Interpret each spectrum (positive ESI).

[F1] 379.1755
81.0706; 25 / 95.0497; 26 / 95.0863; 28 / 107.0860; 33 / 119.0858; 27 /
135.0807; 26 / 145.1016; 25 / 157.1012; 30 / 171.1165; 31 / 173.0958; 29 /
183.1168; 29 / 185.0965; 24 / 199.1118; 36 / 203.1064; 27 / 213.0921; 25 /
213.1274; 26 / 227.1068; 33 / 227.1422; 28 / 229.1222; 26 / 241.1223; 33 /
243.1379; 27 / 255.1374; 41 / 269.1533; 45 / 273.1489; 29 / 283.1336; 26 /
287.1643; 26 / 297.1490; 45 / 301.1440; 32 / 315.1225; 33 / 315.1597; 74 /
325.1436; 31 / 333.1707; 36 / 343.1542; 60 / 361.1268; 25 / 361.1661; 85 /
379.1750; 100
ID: Composition C20H27O7+; not identified further. Confidence 1.00. RT 345 s.
Peak formulas, by exact mass: m/z 81.0706 C6H9+; m/z 95.0497 C6H7O+; m/z 95.0863 C7H11+; m/z 107.0860 C8H11+; m/z 119.0858 C9H11+; m/z 135.0807 C9H11O+; m/z 145.1016 C11H13+; m/z 157.1012 C12H13+; m/z 171.1165 C13H15+; m/z 173.0958 C12H13O+; m/z 183.1168 C14H15+; m/z 185.0965 C13H13O+; m/z 199.1118 C14H15O+; m/z 203.1064 C13H15O2+; m/z 213.0921 C14H13O2+; m/z 213.1274 C15H17O+; m/z 227.1068 C15H15O2+; m/z 229.1222 C15H17O2+; m/z 241.1223 C16H17O2+; m/z 243.1379 C16H19O2+; m/z 273.1489 C17H21O3+; m/z 283.1336 C18H19O3+; m/z 287.1643 C18H23O3+; m/z 297.1490 C19H21O3+; m/z 301.1440 C18H21O4+; m/z 315.1225 C18H19O5+; m/z 315.1597 C19H23O4+; m/z 325.1436 C20H21O4+; m/z 333.1707 C19H25O5+; m/z 343.1542 C20H23O5+; m/z 361.1661 C20H25O6+; m/z 379.1750 C20H27O7+ precursor

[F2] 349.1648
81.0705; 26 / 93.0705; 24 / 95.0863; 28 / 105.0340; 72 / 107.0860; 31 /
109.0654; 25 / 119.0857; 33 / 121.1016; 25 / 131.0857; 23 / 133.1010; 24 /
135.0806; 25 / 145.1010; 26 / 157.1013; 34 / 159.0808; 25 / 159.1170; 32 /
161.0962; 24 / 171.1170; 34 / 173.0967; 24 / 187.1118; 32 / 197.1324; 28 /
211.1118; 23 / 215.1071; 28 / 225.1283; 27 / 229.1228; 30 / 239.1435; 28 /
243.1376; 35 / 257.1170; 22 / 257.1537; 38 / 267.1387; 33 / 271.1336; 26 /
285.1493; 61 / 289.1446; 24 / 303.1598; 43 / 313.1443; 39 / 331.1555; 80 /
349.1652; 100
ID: Likely formula C19H24O6 ([M+H]+, ion C19H25O6+). Confidence 0.79. RT 345 s.
Peak formulas, by exact mass: m/z 81.0705 C6H9+; m/z 93.0705 C7H9+; m/z 95.0863 C7H11+; m/z 105.0340 C7H5O+; m/z 107.0860 C8H11+; m/z 109.0654 C7H9O+; m/z 119.0857 C9H11+; m/z 121.1016 C9H13+; m/z 131.0857 C10H11+; m/z 133.1010 C10H13+; m/z 135.0806 C9H11O+; m/z 145.1010 C11H13+; m/z 157.1013 C12H13+; m/z 159.0808 C11H11O+; m/z 159.1170 C12H15+; m/z 161.0962 C11H13O+; m/z 171.1170 C13H15+; m/z 173.0967 C12H13O+; m/z 187.1118 C13H15O+; m/z 197.1324 C15H17+; m/z 211.1118 C15H15O+; m/z 215.1071 C14H15O2+; m/z 225.1283 C16H17O+; m/z 229.1228 C15H17O2+; m/z 239.1435 C17H19O+; m/z 243.1376 C16H19O2+; m/z 257.1170 C16H17O3+; m/z 257.1537 C17H21O2+; m/z 267.1387 C18H19O2+; m/z 271.1336 C17H19O3+; m/z 285.1493 C18H21O3+; m/z 289.1446 C17H21O4+; m/z 303.1598 C18H23O4+; m/z 313.1443 C19H21O4+; m/z 331.1555 C19H23O5+; m/z 349.1652 C19H25O6+ precursor

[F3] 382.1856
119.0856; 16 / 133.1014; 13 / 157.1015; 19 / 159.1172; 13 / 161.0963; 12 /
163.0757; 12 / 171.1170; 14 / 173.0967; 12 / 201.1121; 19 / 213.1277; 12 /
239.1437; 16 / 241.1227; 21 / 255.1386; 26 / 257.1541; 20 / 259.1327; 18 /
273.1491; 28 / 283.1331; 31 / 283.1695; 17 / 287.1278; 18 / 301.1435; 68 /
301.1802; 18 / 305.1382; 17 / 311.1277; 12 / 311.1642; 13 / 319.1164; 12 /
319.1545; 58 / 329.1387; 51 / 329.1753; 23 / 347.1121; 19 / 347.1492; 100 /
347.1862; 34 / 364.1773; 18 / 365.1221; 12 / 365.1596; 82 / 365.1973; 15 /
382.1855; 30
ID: Composition C19H28NO7+; not identified further. Confidence 1.00. RT 346 s.
Peak formulas, by exact mass: m/z 119.0856 C9H11+; m/z 133.1014 C10H13+; m/z 157.1015 C12H13+; m/z 159.1172 C12H15+; m/z 161.0963 C11H13O+; m/z 163.0757 C10H11O2+; m/z 171.1170 C13H15+; m/z 173.0967 C12H13O+; m/z 201.1121 C10H17O4+; m/z 213.1277 C15H17O+; m/z 239.1437 C17H19O+; m/z 241.1227 C16H17O2+; m/z 255.1386 C17H19O2+; m/z 257.1541 C17H21O2+; m/z 259.1327 C16H19O3+; m/z 273.1491 C17H21O3+; m/z 283.1331 C18H19O3+; m/z 287.1278 C17H19O4+; m/z 301.1435 C18H21O4+; m/z 305.1382 C17H21O5+; m/z 311.1277 C19H19O4+; m/z 319.1545 C18H23O5+; m/z 329.1387 C19H21O5+; m/z 347.1492 C19H23O6+; m/z 364.1773 C19H26NO6+; m/z 365.1596 C19H25O7+; m/z 382.1855 C19H28NO7+ precursor

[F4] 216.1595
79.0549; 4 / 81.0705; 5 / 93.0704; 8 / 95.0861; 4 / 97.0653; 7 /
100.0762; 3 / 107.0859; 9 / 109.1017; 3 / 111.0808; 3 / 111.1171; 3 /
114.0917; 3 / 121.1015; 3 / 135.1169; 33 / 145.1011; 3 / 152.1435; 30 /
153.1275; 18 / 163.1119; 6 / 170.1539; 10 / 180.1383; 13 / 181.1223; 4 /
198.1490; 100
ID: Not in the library, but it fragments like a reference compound (CCCC(C)CC(CN)CC(=O)O) offset by +27.9949 = +CO. Formula C11H21NO3, [M+H]+. The link is tentative. RT 347 s.
Peak formulas, by exact mass: m/z 79.0549 C6H7+; m/z 81.0705 C6H9+; m/z 93.0704 C7H9+; m/z 95.0861 C7H11+; m/z 97.0653 C6H9O+; m/z 100.0762 C5H10NO+; m/z 107.0859 C8H11+; m/z 109.1017 C8H13+; m/z 111.0808 C7H11O+; m/z 111.1171 C8H15+; m/z 135.1169 C10H15+; m/z 152.1435 C10H18N+; m/z 153.1275 C10H17O+; m/z 163.1119 C11H15O+; m/z 170.1539 C10H20NO+; m/z 180.1383 C11H18NO+; m/z 181.1223 C11H17O2+; m/z 198.1490 C11H20NO2+

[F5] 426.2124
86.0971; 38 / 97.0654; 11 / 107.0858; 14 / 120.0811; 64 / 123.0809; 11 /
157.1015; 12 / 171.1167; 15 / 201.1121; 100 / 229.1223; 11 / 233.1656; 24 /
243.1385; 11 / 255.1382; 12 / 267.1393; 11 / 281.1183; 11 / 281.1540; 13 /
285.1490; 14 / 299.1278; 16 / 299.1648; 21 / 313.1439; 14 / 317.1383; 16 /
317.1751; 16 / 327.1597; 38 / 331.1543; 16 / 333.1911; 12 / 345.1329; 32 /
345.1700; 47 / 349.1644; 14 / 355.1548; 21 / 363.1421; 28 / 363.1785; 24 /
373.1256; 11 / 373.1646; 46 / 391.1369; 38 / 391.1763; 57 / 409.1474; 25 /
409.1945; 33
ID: Composition C21H32NO8+; not identified further. Confidence 0.98. RT 347 s.
Peak formulas, by exact mass: m/z 97.0654 C6H9O+; m/z 107.0858 C8H11+; m/z 123.0809 C8H11O+; m/z 157.1015 C12H13+; m/z 171.1167 C13H15+; m/z 201.1121 C10H17O4+; m/z 229.1223 C15H17O2+; m/z 243.1385 C16H19O2+; m/z 267.1393 C18H19O2+; m/z 281.1183 C18H17O3+; m/z 281.1540 C19H21O2+; m/z 285.1490 C18H21O3+; m/z 299.1278 C18H19O4+; m/z 299.1648 C19H23O3+; m/z 313.1439 C19H21O4+; m/z 317.1383 C18H21O5+; m/z 317.1751 C19H25O4+; m/z 327.1597 C20H23O4+; m/z 331.1543 C19H23O5+; m/z 333.1911 C16H29O7+; m/z 345.1700 C20H25O5+; m/z 349.1644 C19H25O6+; m/z 355.1548 C21H23O5+; m/z 373.1646 C21H25O6+; m/z 391.1763 C21H27O7+

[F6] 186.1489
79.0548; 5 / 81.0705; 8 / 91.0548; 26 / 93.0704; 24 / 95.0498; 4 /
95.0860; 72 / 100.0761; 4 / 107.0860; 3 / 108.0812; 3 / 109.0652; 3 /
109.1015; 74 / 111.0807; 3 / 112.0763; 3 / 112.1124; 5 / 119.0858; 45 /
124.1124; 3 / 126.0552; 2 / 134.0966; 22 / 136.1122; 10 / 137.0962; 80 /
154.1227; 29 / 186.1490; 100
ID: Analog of gabapentin (NCC1(CC(=O)O)CCCCC1); mass difference +14.0157, +CH2. That gives C10H19NO2 ([M+H]+). The formula is firmer than the structure. RT 348 s.
Peak formulas, by exact mass: m/z 79.0548 C6H7+; m/z 81.0705 C6H9+; m/z 91.0548 C7H7+; m/z 93.0704 C7H9+; m/z 95.0860 C7H11+; m/z 107.0860 C8H11+; m/z 109.1015 C8H13+; m/z 112.1124 C7H14N+; m/z 119.0858 C9H11+; m/z 124.1124 C8H14N+; m/z 136.1122 C9H14N+; m/z 137.0962 C9H13O+; m/z 154.1227 C9H16NO+; m/z 186.1490 C10H20NO2+ precursor

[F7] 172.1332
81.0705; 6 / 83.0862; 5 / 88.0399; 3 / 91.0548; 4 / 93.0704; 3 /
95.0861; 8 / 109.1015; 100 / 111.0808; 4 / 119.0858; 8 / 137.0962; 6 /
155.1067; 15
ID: Composition C9H18NO2+; not identified further. Confidence 1.00. RT 348 s.
Peak formulas, by exact mass: m/z 81.0705 C6H9+; m/z 83.0862 C6H11+; m/z 95.0861 C7H11+; m/z 109.1015 C8H13+; m/z 111.0808 C7H11O+; m/z 119.0858 C9H11+; m/z 137.0962 C9H13O+; m/z 155.1067 C9H15O2+

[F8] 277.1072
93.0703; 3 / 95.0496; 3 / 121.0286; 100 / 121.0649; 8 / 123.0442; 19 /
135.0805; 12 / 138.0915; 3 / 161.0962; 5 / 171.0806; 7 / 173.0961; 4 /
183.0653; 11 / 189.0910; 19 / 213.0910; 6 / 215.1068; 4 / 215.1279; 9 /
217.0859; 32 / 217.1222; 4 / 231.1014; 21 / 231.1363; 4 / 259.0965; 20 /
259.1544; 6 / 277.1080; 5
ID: Likely formula C15H16O5 ([M+H]+, ion C15H17O5+). Confidence 0.91. RT 349 s.
Peak formulas, by exact mass: m/z 121.0286 C7H5O2+; m/z 121.0649 C8H9O+; m/z 123.0442 C7H7O2+; m/z 135.0805 C9H11O+; m/z 161.0962 C11H13O+; m/z 171.0806 C12H11O+; m/z 183.0653 C9H11O4+; m/z 189.0910 C12H13O2+; m/z 213.0910 C14H13O2+; m/z 215.1068 C14H15O2+; m/z 217.0859 C13H13O3+; m/z 231.1014 C14H15O3+; m/z 259.0965 C15H15O4+; m/z 277.1080 C15H17O5+ precursor

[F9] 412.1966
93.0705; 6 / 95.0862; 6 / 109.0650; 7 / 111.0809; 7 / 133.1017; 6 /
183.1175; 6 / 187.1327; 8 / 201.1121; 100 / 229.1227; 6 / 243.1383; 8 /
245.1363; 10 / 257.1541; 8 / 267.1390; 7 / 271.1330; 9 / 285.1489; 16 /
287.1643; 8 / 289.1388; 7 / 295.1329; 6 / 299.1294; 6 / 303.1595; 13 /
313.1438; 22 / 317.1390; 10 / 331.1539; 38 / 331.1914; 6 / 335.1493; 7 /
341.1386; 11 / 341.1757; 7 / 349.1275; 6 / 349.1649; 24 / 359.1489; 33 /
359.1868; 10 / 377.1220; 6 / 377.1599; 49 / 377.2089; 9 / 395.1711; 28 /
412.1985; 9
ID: Likely formula C20H26O8 ([M+NH4]+, ion C20H30NO8+). Confidence 0.98. RT 349 s.
Peak formulas, by exact mass: m/z 93.0705 C7H9+; m/z 95.0862 C7H11+; m/z 109.0650 C7H9O+; m/z 111.0809 C7H11O+; m/z 133.1017 C10H13+; m/z 183.1175 C14H15+; m/z 187.1327 C10H19O3+; m/z 201.1121 C10H17O4+; m/z 229.1227 C15H17O2+; m/z 243.1383 C16H19O2+; m/z 257.1541 C17H21O2+; m/z 267.1390 C18H19O2+; m/z 271.1330 C17H19O3+; m/z 285.1489 C18H21O3+; m/z 287.1643 C18H23O3+; m/z 295.1329 C19H19O3+; m/z 299.1294 C18H19O4+; m/z 303.1595 C18H23O4+; m/z 313.1438 C19H21O4+; m/z 317.1390 C18H21O5+; m/z 331.1539 C19H23O5+; m/z 335.1493 C18H23O6+; m/z 341.1386 C20H21O5+; m/z 349.1649 C19H25O6+; m/z 359.1489 C20H23O6+; m/z 377.1599 C20H25O7+; m/z 395.1711 C20H27O8+; m/z 412.1985 C20H30NO8+ precursor

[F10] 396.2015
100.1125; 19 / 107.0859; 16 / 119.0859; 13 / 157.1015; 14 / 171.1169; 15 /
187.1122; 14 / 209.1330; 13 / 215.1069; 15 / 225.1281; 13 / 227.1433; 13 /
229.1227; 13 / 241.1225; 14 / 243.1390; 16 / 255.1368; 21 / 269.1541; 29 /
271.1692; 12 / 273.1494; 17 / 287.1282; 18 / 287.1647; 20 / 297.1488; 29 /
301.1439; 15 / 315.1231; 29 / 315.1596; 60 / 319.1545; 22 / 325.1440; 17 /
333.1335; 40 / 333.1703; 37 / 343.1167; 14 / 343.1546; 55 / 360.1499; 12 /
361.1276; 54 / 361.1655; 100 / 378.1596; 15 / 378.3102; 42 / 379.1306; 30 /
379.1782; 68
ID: Likely formula C20H26O7 ([M+NH4]+, ion C20H30NO7+). Confidence 0.95. RT 350 s.
Peak formulas, by exact mass: m/z 107.0859 C8H11+; m/z 119.0859 C9H11+; m/z 157.1015 C12H13+; m/z 171.1169 C13H15+; m/z 187.1122 C13H15O+; m/z 209.1330 C16H17+; m/z 215.1069 C14H15O2+; m/z 227.1433 C16H19O+; m/z 229.1227 C15H17O2+; m/z 243.1390 C16H19O2+; m/z 269.1541 C18H21O2+; m/z 271.1692 C18H23O2+; m/z 273.1494 C17H21O3+; m/z 287.1282 C17H19O4+; m/z 287.1647 C18H23O3+; m/z 297.1488 C19H21O3+; m/z 301.1439 C18H21O4+; m/z 315.1231 C18H19O5+; m/z 315.1596 C19H23O4+; m/z 319.1545 C18H23O5+; m/z 325.1440 C20H21O4+; m/z 333.1335 C18H21O6+; m/z 333.1703 C19H25O5+; m/z 343.1546 C20H23O5+; m/z 361.1655 C20H25O6+

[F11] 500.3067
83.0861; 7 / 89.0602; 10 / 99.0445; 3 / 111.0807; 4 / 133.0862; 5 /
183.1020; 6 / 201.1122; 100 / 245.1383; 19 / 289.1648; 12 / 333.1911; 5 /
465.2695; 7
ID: Likely formula C22H42O11 ([M+NH4]+, ion C22H46NO11+). Confidence 0.97. RT 351 s.
Peak formulas, by exact mass: m/z 83.0861 C6H11+; m/z 89.0602 C4H9O2+; m/z 133.0862 C6H13O3+; m/z 183.1020 C10H15O3+; m/z 201.1122 C10H17O4+; m/z 245.1383 C12H21O5+; m/z 465.2695 C22H41O10+

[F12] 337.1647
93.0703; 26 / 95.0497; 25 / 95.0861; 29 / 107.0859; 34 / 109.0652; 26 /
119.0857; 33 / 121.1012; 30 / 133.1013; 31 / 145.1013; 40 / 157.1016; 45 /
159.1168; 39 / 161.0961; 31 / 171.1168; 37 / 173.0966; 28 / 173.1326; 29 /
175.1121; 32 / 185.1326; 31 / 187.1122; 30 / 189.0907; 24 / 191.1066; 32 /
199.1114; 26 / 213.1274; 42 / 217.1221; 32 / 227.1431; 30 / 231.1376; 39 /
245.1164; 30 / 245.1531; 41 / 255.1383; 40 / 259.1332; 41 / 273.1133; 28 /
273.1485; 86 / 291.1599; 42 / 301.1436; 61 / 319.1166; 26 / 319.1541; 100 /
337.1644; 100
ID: Composition C18H25O6+; not identified further. Confidence 1.00. RT 351 s.
Peak formulas, by exact mass: m/z 93.0703 C7H9+; m/z 95.0497 C6H7O+; m/z 95.0861 C7H11+; m/z 107.0859 C8H11+; m/z 109.0652 C7H9O+; m/z 119.0857 C9H11+; m/z 121.1012 C9H13+; m/z 133.1013 C10H13+; m/z 145.1013 C11H13+; m/z 157.1016 C12H13+; m/z 159.1168 C12H15+; m/z 161.0961 C11H13O+; m/z 171.1168 C13H15+; m/z 173.0966 C12H13O+; m/z 173.1326 C13H17+; m/z 175.1121 C12H15O+; m/z 185.1326 C14H17+; m/z 187.1122 C13H15O+; m/z 189.0907 C12H13O2+; m/z 191.1066 C12H15O2+; m/z 199.1114 C14H15O+; m/z 213.1274 C15H17O+; m/z 217.1221 C14H17O2+; m/z 227.1431 C16H19O+; m/z 231.1376 C15H19O2+; m/z 255.1383 C17H19O2+; m/z 259.1332 C16H19O3+; m/z 273.1133 C16H17O4+; m/z 273.1485 C17H21O3+; m/z 291.1599 C17H23O4+; m/z 301.1436 C18H21O4+; m/z 319.1541 C18H23O5+; m/z 337.1644 C18H25O6+ precursor

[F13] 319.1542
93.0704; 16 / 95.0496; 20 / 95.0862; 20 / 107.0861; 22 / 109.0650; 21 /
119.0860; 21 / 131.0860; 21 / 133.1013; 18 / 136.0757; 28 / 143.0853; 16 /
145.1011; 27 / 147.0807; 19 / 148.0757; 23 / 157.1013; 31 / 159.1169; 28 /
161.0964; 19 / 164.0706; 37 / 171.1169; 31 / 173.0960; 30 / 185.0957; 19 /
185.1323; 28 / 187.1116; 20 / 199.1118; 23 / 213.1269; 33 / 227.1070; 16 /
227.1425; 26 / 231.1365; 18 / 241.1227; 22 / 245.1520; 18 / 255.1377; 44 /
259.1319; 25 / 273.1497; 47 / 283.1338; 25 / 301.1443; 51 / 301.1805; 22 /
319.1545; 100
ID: Composition C18H23O5+; not identified further. Confidence 1.00. RT 351 s.
Peak formulas, by exact mass: m/z 93.0704 C7H9+; m/z 95.0496 C6H7O+; m/z 95.0862 C7H11+; m/z 107.0861 C8H11+; m/z 109.0650 C7H9O+; m/z 119.0860 C9H11+; m/z 131.0860 C10H11+; m/z 133.1013 C10H13+; m/z 143.0853 C11H11+; m/z 145.1011 C11H13+; m/z 147.0807 C10H11O+; m/z 157.1013 C12H13+; m/z 159.1169 C12H15+; m/z 161.0964 C11H13O+; m/z 171.1169 C13H15+; m/z 173.0960 C12H13O+; m/z 185.0957 C13H13O+; m/z 185.1323 C14H17+; m/z 187.1116 C13H15O+; m/z 199.1118 C14H15O+; m/z 227.1070 C15H15O2+; m/z 241.1227 C16H17O2+; m/z 255.1377 C17H19O2+; m/z 273.1497 C17H21O3+; m/z 283.1338 C18H19O3+; m/z 301.1443 C18H21O4+; m/z 319.1545 C18H23O5+ precursor

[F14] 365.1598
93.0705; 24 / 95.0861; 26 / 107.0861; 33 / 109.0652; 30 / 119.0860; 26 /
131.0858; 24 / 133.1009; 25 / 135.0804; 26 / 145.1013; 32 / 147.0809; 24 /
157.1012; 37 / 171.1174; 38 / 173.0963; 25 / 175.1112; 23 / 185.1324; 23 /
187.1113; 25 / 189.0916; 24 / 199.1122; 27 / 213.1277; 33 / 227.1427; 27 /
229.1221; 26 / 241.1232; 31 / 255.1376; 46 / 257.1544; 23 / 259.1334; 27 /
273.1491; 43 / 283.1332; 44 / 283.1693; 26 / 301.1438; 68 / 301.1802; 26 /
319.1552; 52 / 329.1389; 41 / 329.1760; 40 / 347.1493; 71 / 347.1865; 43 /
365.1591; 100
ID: Composition C19H25O7+; not identified further. Confidence 1.00. RT 352 s.
Peak formulas, by exact mass: m/z 93.0705 C7H9+; m/z 95.0861 C7H11+; m/z 107.0861 C8H11+; m/z 109.0652 C7H9O+; m/z 119.0860 C9H11+; m/z 131.0858 C10H11+; m/z 133.1009 C10H13+; m/z 135.0804 C9H11O+; m/z 145.1013 C11H13+; m/z 147.0809 C10H11O+; m/z 157.1012 C12H13+; m/z 171.1174 C13H15+; m/z 173.0963 C12H13O+; m/z 185.1324 C14H17+; m/z 187.1113 C13H15O+; m/z 189.0916 C12H13O2+; m/z 199.1122 C14H15O+; m/z 213.1277 C15H17O+; m/z 227.1427 C16H19O+; m/z 229.1221 C15H17O2+; m/z 241.1232 C16H17O2+; m/z 255.1376 C17H19O2+; m/z 257.1544 C17H21O2+; m/z 259.1334 C16H19O3+; m/z 273.1491 C17H21O3+; m/z 283.1332 C18H19O3+; m/z 301.1438 C18H21O4+; m/z 319.1552 C18H23O5+; m/z 329.1389 C19H21O5+; m/z 347.1493 C19H23O6+; m/z 365.1591 C19H25O7+ precursor

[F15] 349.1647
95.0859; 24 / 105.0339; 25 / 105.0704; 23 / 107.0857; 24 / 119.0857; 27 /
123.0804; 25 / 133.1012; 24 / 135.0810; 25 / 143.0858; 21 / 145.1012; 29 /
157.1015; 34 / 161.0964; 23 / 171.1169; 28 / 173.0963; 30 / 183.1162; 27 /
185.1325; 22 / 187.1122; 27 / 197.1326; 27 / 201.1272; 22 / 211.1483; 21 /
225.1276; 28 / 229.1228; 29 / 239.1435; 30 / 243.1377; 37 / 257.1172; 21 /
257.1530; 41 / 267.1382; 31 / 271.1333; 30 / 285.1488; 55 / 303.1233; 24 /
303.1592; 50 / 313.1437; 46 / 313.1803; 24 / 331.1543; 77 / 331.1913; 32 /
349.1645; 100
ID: Composition C19H25O6+; not identified further. Confidence 1.00. RT 352 s.
Peak formulas, by exact mass: m/z 95.0859 C7H11+; m/z 105.0339 C7H5O+; m/z 105.0704 C8H9+; m/z 107.0857 C8H11+; m/z 119.0857 C9H11+; m/z 123.0804 C8H11O+; m/z 133.1012 C10H13+; m/z 135.0810 C9H11O+; m/z 143.0858 C11H11+; m/z 145.1012 C11H13+; m/z 157.1015 C12H13+; m/z 161.0964 C11H13O+; m/z 171.1169 C13H15+; m/z 173.0963 C12H13O+; m/z 185.1325 C14H17+; m/z 187.1122 C13H15O+; m/z 197.1326 C15H17+; m/z 201.1272 C14H17O+; m/z 211.1483 C16H19+; m/z 225.1276 C16H17O+; m/z 229.1228 C15H17O2+; m/z 239.1435 C17H19O+; m/z 243.1377 C16H19O2+; m/z 257.1172 C16H17O3+; m/z 267.1382 C18H19O2+; m/z 271.1333 C17H19O3+; m/z 285.1488 C18H21O3+; m/z 303.1233 C17H19O5+; m/z 303.1592 C18H23O4+; m/z 313.1437 C19H21O4+; m/z 331.1543 C19H23O5+; m/z 349.1645 C19H25O6+ precursor

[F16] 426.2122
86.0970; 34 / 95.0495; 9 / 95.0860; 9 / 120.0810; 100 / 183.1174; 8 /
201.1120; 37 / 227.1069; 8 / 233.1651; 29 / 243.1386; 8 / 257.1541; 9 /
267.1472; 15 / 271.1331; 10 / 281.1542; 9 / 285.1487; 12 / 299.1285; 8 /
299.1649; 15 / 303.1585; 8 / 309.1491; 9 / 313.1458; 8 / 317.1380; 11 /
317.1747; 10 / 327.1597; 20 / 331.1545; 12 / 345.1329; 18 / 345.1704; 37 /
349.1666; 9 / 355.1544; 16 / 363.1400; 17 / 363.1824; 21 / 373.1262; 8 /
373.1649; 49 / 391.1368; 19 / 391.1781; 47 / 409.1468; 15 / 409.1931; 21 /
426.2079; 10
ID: Composition C21H32NO8+; not identified further. Confidence 0.98. RT 353 s.
Peak formulas, by exact mass: m/z 95.0495 C6H7O+; m/z 95.0860 C7H11+; m/z 183.1174 C14H15+; m/z 201.1120 C10H17O4+; m/z 227.1069 C15H15O2+; m/z 243.1386 C16H19O2+; m/z 257.1541 C17H21O2+; m/z 267.1472 C14H21NO4+•; m/z 281.1542 C19H21O2+; m/z 285.1487 C18H21O3+; m/z 299.1285 C18H19O4+; m/z 299.1649 C19H23O3+; m/z 309.1491 C20H21O3+; m/z 317.1747 C19H25O4+; m/z 327.1597 C20H23O4+; m/z 331.1545 C19H23O5+; m/z 345.1704 C20H25O5+; m/z 355.1544 C21H23O5+; m/z 373.1649 C21H25O6+

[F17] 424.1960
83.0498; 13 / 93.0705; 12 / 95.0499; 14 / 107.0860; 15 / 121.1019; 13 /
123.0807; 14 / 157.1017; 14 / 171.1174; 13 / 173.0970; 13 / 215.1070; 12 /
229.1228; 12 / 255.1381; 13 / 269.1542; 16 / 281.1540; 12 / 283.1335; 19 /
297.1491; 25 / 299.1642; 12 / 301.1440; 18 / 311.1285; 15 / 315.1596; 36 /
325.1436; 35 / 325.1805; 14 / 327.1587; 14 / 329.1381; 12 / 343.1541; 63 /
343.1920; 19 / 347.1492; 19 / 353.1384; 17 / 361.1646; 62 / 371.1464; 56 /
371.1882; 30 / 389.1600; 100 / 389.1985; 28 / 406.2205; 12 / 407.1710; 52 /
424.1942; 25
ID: Likely formula C21H26O8 ([M+NH4]+, ion C21H30NO8+). Confidence 0.91. RT 354 s.
Peak formulas, by exact mass: m/z 83.0498 C5H7O+; m/z 93.0705 C7H9+; m/z 95.0499 C6H7O+; m/z 107.0860 C8H11+; m/z 121.1019 C9H13+; m/z 123.0807 C8H11O+; m/z 157.1017 C12H13+; m/z 171.1174 C13H15+; m/z 173.0970 C12H13O+; m/z 215.1070 C14H15O2+; m/z 229.1228 C15H17O2+; m/z 255.1381 C17H19O2+; m/z 269.1542 C18H21O2+; m/z 281.1540 C19H21O2+; m/z 283.1335 C18H19O3+; m/z 297.1491 C19H21O3+; m/z 299.1642 C19H23O3+; m/z 301.1440 C18H21O4+; m/z 311.1285 C19H19O4+; m/z 315.1596 C19H23O4+; m/z 325.1436 C20H21O4+; m/z 343.1541 C20H23O5+; m/z 347.1492 C19H23O6+; m/z 353.1384 C21H21O5+; m/z 361.1646 C20H25O6+; m/z 389.1600 C21H25O7+; m/z 407.1710 C21H27O8+; m/z 424.1942 C21H30NO8+ precursor

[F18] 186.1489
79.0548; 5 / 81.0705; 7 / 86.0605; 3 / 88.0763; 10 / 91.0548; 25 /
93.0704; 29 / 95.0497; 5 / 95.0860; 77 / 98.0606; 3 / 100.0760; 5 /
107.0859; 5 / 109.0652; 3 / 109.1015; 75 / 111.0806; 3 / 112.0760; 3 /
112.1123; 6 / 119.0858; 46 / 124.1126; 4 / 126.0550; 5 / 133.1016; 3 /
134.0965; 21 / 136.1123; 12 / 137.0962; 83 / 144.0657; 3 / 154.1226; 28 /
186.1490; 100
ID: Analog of gabapentin (NCC1(CC(=O)O)CCCCC1); mass difference +14.0157, +CH2. That gives C10H19NO2 ([M+H]+). The link is tentative. RT 354 s.
Peak formulas, by exact mass: m/z 79.0548 C6H7+; m/z 81.0705 C6H9+; m/z 91.0548 C7H7+; m/z 93.0704 C7H9+; m/z 95.0860 C7H11+; m/z 107.0859 C8H11+; m/z 109.1015 C8H13+; m/z 112.1123 C7H14N+; m/z 119.0858 C9H11+; m/z 124.1126 C8H14N+; m/z 133.1016 C10H13+; m/z 136.1123 C9H14N+; m/z 137.0962 C9H13O+; m/z 154.1226 C9H16NO+; m/z 186.1490 C10H20NO2+ precursor

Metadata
Source given for the study: environmental samples
Instrument: Q Exactive
Preparation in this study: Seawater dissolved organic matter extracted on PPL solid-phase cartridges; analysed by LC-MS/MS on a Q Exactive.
Sample: extract: PPL solid phase extraction; setting: coastal survey (MBHUI); material: seawater dissolved organic matter (PPL extract)
Dataset: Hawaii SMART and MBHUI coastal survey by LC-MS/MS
Keywords: DOM, Hawaii, Non-targeted LC-MS/MS
